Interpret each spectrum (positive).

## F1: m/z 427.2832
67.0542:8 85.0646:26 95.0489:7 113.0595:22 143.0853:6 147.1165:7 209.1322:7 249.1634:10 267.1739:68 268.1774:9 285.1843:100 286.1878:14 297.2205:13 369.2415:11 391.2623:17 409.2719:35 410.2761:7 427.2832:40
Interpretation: Composition C27H39O4+; not identified further. Observed at 5.8 min.
Annotated peaks: 427.2832 precursor | 409.2719 C27H37O3+ (loss of H2O) | 391.2623 C27H35O2+ (loss of 2 H2O) | 369.2415 C24H33O3+ (loss of C3H6O) | 297.2205 C21H29O+ | 285.1843 C19H25O2+ | 267.1739 C19H23O+ | 249.1634 C19H21+ | 209.1322 C16H17+ | 147.1165 C11H15+ | 143.0853 C11H11+ | 113.0595 C6H9O2+ | 95.0489 C6H7O+ | 85.0646 C5H9O+ | 67.0542 C5H7+

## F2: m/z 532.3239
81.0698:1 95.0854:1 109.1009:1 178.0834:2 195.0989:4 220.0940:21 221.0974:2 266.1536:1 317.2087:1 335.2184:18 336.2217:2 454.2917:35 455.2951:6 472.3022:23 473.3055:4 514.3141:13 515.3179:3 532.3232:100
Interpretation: C28H47NNaO7+; most likely C28H47NO7 as [M+Na]+. No structure assigned. Observed at 5.7 min.
Annotated peaks: 532.3232 precursor | 514.3141 C28H45NNaO6+ (loss of H2O) | 472.3022 C26H43NNaO5+ (loss of C2H4O2) | 454.2917 C26H41NNaO4+ (loss of C2H6O3) | 335.2184 C18H32NaO4+ | 220.0940 C10H15NNaO3+ | 195.0989 C9H16NaO3+ | 178.0834 C8H13NNaO2+

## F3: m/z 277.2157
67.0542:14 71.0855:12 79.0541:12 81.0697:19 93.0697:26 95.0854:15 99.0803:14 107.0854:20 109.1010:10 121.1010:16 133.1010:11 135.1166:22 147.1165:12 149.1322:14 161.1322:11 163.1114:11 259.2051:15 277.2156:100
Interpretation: Composition C18H29O2+; not identified further. Observed at 5.7 min.
Annotated peaks: 277.2156 precursor | 259.2051 C18H27O+ (loss of H2O) | 163.1114 C11H15O+ | 161.1322 C12H17+ | 149.1322 C11H17+ | 147.1165 C11H15+ | 135.1166 C10H15+ | 109.1010 C8H13+ | 107.0854 C8H11+ | 99.0803 C6H11O+ | 95.0854 C7H11+ | 93.0697 C7H9+ | 81.0697 C6H9+ | 79.0541 C6H7+ | 71.0855 C5H11+ | 67.0542 C5H7+

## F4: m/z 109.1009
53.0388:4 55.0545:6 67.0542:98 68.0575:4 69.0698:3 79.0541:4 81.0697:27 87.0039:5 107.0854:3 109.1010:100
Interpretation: Composition C8H13+; not identified further. Observed at 5.7 min.
Annotated peaks: 109.1010 precursor | 81.0697 C6H9+ (loss of C2H4) | 79.0541 C6H7+ (loss of C2H6) | 67.0542 C5H7+ (loss of C3H6) | 55.0545 C4H7+ (loss of C4H6) | 53.0388 C4H5+ (loss of C4H8)

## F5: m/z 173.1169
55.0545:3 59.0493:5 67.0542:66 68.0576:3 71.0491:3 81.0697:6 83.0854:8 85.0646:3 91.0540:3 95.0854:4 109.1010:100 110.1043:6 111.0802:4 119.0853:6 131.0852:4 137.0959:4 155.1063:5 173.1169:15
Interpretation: Composition C9H17O3+; not identified further. Observed at 5.8 min.
Annotated peaks: 173.1169 precursor | 155.1063 C9H15O2+ (loss of H2O) | 119.0853 C9H11+ (loss of 3 H2O) | 109.1010 C8H13+ (loss of CH2O2 + H2O) | 95.0854 C7H11+ (loss of C2H6O3) | 83.0854 C6H11+ (loss of C3H6O3) | 81.0697 C6H9+ (loss of C3H8O3) | 67.0542 C5H7+ | 59.0493 C3H7O+

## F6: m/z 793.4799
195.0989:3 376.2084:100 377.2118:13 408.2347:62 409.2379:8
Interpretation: Not annotated. Observed at 5.8 min.

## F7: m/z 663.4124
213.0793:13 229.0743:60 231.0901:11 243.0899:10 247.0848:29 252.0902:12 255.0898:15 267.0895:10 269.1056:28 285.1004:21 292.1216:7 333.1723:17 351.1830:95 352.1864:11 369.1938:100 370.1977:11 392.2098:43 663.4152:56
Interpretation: No confident match or formula. Observed at 5.9 min.

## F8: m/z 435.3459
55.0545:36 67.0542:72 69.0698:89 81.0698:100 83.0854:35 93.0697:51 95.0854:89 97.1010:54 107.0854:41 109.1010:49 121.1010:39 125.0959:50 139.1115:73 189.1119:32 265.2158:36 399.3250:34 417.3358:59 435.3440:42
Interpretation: Composition C27H47O4+; not identified further. Observed at 5.8 min.
Annotated peaks: 435.3440 precursor | 417.3358 C27H45O3+ (loss of H2O) | 399.3250 C27H43O2+ (loss of 2 H2O) | 265.2158 C17H29O2+ | 189.1119 C9H17O4+ | 139.1115 C9H15O+ | 125.0959 C8H13O+ | 109.1010 C8H13+ | 107.0854 C8H11+ | 97.1010 C7H13+ | 95.0854 C7H11+ | 93.0697 C7H9+ | 83.0854 C6H11+ | 81.0698 C6H9+ | 69.0698 C5H9+ | 67.0542 C5H7+ | 55.0545 C4H7+

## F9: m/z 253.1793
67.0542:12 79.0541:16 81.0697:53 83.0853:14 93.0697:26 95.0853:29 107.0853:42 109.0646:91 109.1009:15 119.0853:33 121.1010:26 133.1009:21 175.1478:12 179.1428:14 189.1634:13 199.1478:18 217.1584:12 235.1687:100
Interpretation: Composition C15H25O3+; not identified further. Observed at 5.8 min.
Annotated peaks: 235.1687 C15H23O2+ (loss of H2O) | 217.1584 C15H21O+ (loss of 2 H2O) | 199.1478 C15H19+ (loss of 3 H2O) | 189.1634 C14H21+ (loss of CH2O2 + H2O) | 179.1428 C12H19O+ (loss of C3H6O2) | 175.1478 C13H19+ (loss of C2H6O3) | 119.0853 C9H11+ | 109.1009 C8H13+ | 109.0646 C7H9O+ | 107.0853 C8H11+ | 95.0853 C7H11+ | 93.0697 C7H9+ | 83.0853 C6H11+ | 81.0697 C6H9+ | 79.0541 C6H7+ | 67.0542 C5H7+

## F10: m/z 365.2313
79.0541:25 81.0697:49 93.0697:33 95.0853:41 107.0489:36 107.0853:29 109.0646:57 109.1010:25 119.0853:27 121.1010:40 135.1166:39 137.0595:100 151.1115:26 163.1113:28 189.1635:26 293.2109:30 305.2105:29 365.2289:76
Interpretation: Unassigned. Observed at 5.7 min.

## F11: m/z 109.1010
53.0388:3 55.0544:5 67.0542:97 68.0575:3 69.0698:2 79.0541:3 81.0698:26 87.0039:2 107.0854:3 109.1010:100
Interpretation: Composition C8H13+; not identified further. Observed at 5.8 min.
Annotated peaks: 109.1010 precursor | 81.0698 C6H9+ (loss of C2H4) | 67.0542 C5H7+ (loss of C3H6) | 55.0544 C4H7+ (loss of C4H6)

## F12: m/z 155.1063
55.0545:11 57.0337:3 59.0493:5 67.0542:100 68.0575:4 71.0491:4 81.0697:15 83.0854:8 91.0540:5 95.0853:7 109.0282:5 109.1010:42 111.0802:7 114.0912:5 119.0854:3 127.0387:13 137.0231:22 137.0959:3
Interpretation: Composition C9H15O2+; not identified further. Observed at 5.8 min.
Annotated peaks: 111.0802 C7H11O+ (loss of C2H4O) | 109.1010 C8H13+ (loss of CH2O2) | 95.0853 C7H11+ (loss of C2H4O2) | 91.0540 C7H7+ (loss of C2H8O2) | 83.0854 C6H11+ (loss of C3H4O2) | 81.0697 C6H9+ (loss of C3H6O2) | 71.0491 C4H7O+ (loss of C5H8O) | 67.0542 C5H7+ (loss of C4H8O2) | 59.0493 C3H7O+ (loss of C6H8O) | 55.0545 C4H7+

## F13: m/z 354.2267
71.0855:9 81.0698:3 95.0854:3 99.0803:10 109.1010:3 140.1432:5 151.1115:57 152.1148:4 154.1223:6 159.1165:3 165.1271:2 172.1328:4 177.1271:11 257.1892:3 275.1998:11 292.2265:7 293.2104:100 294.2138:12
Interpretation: Best ion formula, uncertain: C19H32NO5+. Observed at 5.8 min.
Annotated peaks: 293.2104 C18H29O3+ (loss of CH3NO2) | 292.2265 C18H30NO2+ (loss of CH2O3) | 275.1998 C18H27O2+ (loss of CH5NO3) | 177.1271 C12H17O+ | 154.1223 C9H16NO+ | 151.1115 C10H15O+ | 140.1432 C9H18N+ | 99.0803 C6H11O+ | 71.0855 C5H11+

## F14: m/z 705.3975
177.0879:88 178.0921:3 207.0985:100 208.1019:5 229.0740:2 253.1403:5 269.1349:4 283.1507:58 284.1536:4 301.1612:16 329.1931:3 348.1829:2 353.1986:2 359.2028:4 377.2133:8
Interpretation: Unassigned. Observed at 5.8 min.

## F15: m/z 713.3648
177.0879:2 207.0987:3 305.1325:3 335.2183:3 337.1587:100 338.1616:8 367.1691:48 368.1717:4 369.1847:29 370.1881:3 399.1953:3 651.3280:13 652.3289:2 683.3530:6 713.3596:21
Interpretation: Not annotated. Observed at 5.6 min.

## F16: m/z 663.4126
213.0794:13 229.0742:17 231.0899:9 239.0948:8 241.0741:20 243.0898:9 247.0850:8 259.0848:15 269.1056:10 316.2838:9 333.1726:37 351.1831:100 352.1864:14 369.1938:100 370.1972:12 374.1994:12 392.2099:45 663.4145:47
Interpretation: Not annotated. Observed at 5.7 min.

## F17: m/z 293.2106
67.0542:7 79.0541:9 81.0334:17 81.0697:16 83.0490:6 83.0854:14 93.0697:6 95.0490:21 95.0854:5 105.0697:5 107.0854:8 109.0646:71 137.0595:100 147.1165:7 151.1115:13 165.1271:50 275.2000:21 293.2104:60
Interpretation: Composition C18H29O3+; not identified further. Observed at 5.9 min.
Annotated peaks: 293.2104 precursor | 275.2000 C18H27O2+ (loss of H2O) | 165.1271 C11H17O+ | 151.1115 C10H15O+ | 147.1165 C11H15+ | 137.0595 C8H9O2+ | 109.0646 C7H9O+ | 107.0854 C8H11+ | 105.0697 C8H9+ | 95.0854 C7H11+ | 95.0490 C6H7O+ | 93.0697 C7H9+ | 83.0854 C6H11+ | 83.0490 C5H7O+ | 81.0697 C6H9+ | 81.0334 C5H5O+ | 79.0541 C6H7+ | 67.0542 C5H7+

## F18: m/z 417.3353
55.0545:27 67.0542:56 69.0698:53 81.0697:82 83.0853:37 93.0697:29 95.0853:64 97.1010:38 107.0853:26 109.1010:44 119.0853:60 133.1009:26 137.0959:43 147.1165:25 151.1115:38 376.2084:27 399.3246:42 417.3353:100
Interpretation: Composition C27H45O3+; not identified further. Observed at 5.8 min.
Annotated peaks: 417.3353 precursor | 399.3246 C27H43O2+ (loss of H2O) | 151.1115 C10H15O+ | 147.1165 C11H15+ | 137.0959 C9H13O+ | 119.0853 C9H11+ | 109.1010 C8H13+ | 107.0853 C8H11+ | 97.1010 C7H13+ | 95.0853 C7H11+ | 93.0697 C7H9+ | 83.0853 C6H11+ | 81.0697 C6H9+ | 69.0698 C5H9+ | 67.0542 C5H7+ | 55.0545 C4H7+

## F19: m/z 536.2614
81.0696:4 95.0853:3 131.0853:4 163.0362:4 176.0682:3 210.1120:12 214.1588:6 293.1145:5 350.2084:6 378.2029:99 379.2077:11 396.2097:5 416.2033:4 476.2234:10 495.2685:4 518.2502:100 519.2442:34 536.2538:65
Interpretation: Not annotated. Observed at 5.7 min.

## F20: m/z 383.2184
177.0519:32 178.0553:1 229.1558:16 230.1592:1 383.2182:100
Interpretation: C22H32NaO4+; most likely C22H32O4 as [M+Na]+. No structure assigned. Observed at 5.6 min.
Annotated peaks: 383.2182 precursor | 229.1558 C14H22NaO+ | 177.0519 C8H10NaO3+

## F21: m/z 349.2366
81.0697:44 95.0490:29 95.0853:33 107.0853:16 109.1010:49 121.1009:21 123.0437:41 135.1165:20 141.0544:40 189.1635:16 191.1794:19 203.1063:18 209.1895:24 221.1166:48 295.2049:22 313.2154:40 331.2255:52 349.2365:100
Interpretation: Composition C21H33O4+; not identified further. Likely class: Prenol lipids. Observed at 5.7 min.
Annotated peaks: 349.2365 precursor | 331.2255 C21H31O3+ (loss of H2O) | 313.2154 C21H29O2+ (loss of 2 H2O) | 295.2049 C21H27O+ (loss of 3 H2O) | 221.1166 C13H17O3+ | 209.1895 C14H25O+ | 203.1063 C13H15O2+ | 191.1794 C14H23+ | 189.1635 C14H21+ | 141.0544 C7H9O3+ | 135.1165 C10H15+ | 123.0437 C7H7O2+ | 109.1010 C8H13+ | 107.0853 C8H11+ | 95.0853 C7H11+ | 95.0490 C6H7O+ | 81.0697 C6H9+

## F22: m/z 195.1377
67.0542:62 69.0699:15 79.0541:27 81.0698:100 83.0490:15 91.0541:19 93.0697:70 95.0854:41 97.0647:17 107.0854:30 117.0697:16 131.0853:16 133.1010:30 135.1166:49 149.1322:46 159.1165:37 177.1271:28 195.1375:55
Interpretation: Composition C12H19O2+; not identified further. Observed at 5.9 min.
Annotated peaks: 195.1375 precursor | 177.1271 C12H17O+ (loss of H2O) | 159.1165 C12H15+ (loss of 2 H2O) | 149.1322 C11H17+ (loss of CH2O2) | 135.1166 C10H15+ (loss of C2H4O2) | 131.0853 C10H11+ (loss of C2H8O2) | 117.0697 C9H9+ (loss of C3H10O2) | 107.0854 C8H11+ (loss of C4H8O2) | 97.0647 C6H9O+ (loss of C6H10O) | 95.0854 C7H11+ | 93.0697 C7H9+ | 91.0541 C7H7+ | 83.0490 C5H7O+ | 81.0698 C6H9+ | 79.0541 C6H7+ | 69.0699 C5H9+ | 67.0542 C5H7+

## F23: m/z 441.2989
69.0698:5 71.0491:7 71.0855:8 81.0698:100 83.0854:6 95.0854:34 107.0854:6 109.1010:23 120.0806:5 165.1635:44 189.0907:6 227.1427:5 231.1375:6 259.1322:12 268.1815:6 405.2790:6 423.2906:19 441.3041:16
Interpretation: Composition C28H41O4+; not identified further. Observed at 5.8 min.
Annotated peaks: 441.3041 precursor | 405.2790 C28H37O2+ (loss of 2 H2O) | 259.1322 C16H19O3+ | 231.1375 C15H19O2+ | 227.1427 C16H19O+ | 189.0907 C12H13O2+ | 165.1635 C12H21+ | 109.1010 C8H13+ | 107.0854 C8H11+ | 95.0854 C7H11+ | 83.0854 C6H11+ | 81.0698 C6H9+ | 71.0855 C5H11+ | 71.0491 C4H7O+ | 69.0698 C5H9+

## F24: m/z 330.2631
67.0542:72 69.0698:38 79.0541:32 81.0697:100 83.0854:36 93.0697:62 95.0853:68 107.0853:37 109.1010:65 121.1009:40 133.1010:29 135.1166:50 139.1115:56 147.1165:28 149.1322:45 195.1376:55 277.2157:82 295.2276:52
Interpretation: C18H36NO4+; most likely C18H32O4 as [M+NH4]+. No structure assigned. Observed at 5.7 min.
Annotated peaks: 277.2157 C18H29O2+ (loss of 2 H2O + NH3) | 149.1322 C11H17+ | 147.1165 C11H15+ | 139.1115 C9H15O+ | 135.1166 C10H15+ | 109.1010 C8H13+ | 107.0853 C8H11+ | 95.0853 C7H11+ | 93.0697 C7H9+ | 83.0854 C6H11+ | 81.0697 C6H9+ | 79.0541 C6H7+ | 69.0698 C5H9+ | 67.0542 C5H7+

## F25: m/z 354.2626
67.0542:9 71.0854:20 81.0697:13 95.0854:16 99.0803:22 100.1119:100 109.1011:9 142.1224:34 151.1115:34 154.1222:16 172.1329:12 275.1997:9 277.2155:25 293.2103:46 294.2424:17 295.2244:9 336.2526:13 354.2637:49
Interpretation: Composition C20H36NO4+; not identified further. Observed at 5.7 min.
Annotated peaks: 354.2637 precursor | 336.2526 C20H34NO3+ (loss of H2O) | 294.2424 C18H32NO2+ (loss of C2H4O2) | 293.2103 C18H29O3+ (loss of C2H7NO) | 277.2155 C18H29O2+ (loss of C2H7NO2) | 275.1997 C18H27O2+ (loss of C2H9NO2) | 172.1329 C9H18NO2+ | 154.1222 C9H16NO+ | 151.1115 C10H15O+ | 142.1224 C8H16NO+ | 109.1011 C8H13+ | 100.1119 C6H14N+ | 99.0803 C6H11O+ | 95.0854 C7H11+ | 81.0697 C6H9+ | 71.0854 C5H11+ | 67.0542 C5H7+

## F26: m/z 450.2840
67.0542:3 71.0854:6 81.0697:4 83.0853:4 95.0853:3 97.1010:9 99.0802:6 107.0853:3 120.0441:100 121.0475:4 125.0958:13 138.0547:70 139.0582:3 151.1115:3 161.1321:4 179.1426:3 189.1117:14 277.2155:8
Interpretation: C25H40NO6+; most likely C25H39NO6 as [M+H]+. No structure assigned. Observed at 5.7 min.
Annotated peaks: 277.2155 C18H29O2+ | 189.1117 C9H17O4+ | 138.0547 C7H8NO2+ | 125.0958 C8H13O+ | 120.0441 C7H6NO+ | 99.0802 C6H11O+ | 97.1010 C7H13+ | 83.0853 C6H11+ | 71.0854 C5H11+

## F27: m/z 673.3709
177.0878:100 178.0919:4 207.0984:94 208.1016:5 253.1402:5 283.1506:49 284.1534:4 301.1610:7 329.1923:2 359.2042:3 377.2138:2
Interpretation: Unassigned. Observed at 5.7 min.

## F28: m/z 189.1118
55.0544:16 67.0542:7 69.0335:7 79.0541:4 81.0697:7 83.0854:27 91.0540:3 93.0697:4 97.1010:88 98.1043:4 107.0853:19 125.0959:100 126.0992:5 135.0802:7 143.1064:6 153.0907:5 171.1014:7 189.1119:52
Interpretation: Composition C9H17O4+; not identified further. Observed at 5.8 min.
Annotated peaks: 189.1119 precursor | 171.1014 C9H15O3+ (loss of H2O) | 153.0907 C9H13O2+ (loss of 2 H2O) | 143.1064 C8H15O2+ (loss of CH2O2) | 135.0802 C9H11O+ (loss of 3 H2O) | 125.0959 C8H13O+ (loss of CH2O2 + H2O) | 107.0853 C8H11+ (loss of CH6O4) | 97.1010 C7H13+ (loss of C2H4O4) | 93.0697 C7H9+ (loss of C2H8O4) | 83.0854 C6H11+ | 81.0697 C6H9+ | 79.0541 C6H7+ | 69.0335 C4H5O+ | 67.0542 C5H7+ | 55.0544 C4H7+

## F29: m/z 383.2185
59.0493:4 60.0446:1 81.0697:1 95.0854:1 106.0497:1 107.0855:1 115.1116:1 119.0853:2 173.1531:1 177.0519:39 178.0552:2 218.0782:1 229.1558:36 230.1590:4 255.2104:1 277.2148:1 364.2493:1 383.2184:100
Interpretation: C22H32NaO4+; most likely C22H32O4 as [M+Na]+. No structure assigned. Observed at 5.8 min.
Annotated peaks: 383.2184 precursor | 229.1558 C14H22NaO+ | 177.0519 C8H10NaO3+ | 119.0853 C9H11+ | 59.0493 C3H7O+

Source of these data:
Source: Alternaria
Instrument: Q Exactive
Study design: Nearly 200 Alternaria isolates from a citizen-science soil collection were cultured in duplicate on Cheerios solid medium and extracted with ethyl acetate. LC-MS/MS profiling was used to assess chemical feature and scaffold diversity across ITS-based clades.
Extract: ethyl acetate
Time: 3 weeks
Method: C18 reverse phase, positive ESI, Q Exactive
Material: fungal culture extract
Title: Chemical and Genetic Fungal Diversity
